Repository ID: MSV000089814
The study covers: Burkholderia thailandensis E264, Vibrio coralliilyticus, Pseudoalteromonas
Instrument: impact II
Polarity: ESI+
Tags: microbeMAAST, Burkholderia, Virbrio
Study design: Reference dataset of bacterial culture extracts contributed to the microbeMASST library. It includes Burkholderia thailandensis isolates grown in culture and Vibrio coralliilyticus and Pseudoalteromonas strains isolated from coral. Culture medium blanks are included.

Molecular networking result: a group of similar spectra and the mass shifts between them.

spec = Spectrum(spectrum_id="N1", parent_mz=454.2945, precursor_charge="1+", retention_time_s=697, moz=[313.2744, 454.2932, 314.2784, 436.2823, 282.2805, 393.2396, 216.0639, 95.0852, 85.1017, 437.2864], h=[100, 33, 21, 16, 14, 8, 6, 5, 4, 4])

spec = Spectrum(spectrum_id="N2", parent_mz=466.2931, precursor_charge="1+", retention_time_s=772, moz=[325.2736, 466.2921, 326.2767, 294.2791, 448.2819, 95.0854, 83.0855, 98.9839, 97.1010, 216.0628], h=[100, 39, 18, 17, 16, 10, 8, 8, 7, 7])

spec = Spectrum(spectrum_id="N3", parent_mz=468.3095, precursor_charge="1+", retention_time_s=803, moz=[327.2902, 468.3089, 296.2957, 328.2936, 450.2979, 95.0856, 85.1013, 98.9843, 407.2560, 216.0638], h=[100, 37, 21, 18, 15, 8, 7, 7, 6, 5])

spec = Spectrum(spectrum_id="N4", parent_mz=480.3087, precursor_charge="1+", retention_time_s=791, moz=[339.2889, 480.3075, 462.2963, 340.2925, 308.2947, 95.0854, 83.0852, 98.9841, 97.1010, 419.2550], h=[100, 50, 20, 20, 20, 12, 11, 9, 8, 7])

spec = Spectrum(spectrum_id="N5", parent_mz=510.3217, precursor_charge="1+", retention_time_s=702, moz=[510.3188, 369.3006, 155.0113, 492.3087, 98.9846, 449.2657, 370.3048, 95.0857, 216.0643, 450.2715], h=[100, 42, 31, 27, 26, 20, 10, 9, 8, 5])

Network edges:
N1 to N3: +14.0150, +CH2
N1 to N2: +11.9987, +C
N1 to N4: +26.0143, +C2H2
N3 to N5: +42.0122, +C2H2O

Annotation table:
N1: Fragments are those of a lysophosphatidylethanolamine. Mass fits LPE 16:0, C21H44NO7P, as [M+H]+.
N3: Assigned ions: 450.2979 C22H45NO6P+, 327.2902 C20H39O3+, 296.2957 C19H38NO+. Level 3: LPE 17:0 | C22H46NO7P | [M+H]+.
N2: Lipid: LPE 17:1 (C22H44NO7P, [M+H]+).
N4: [M+H]+ of LPE 18:1, C23H46NO7P (rule-based lipid annotation).
N5: C24H49NO8P+; most likely C24H48NO8P as [M+H]+. No structure assigned.
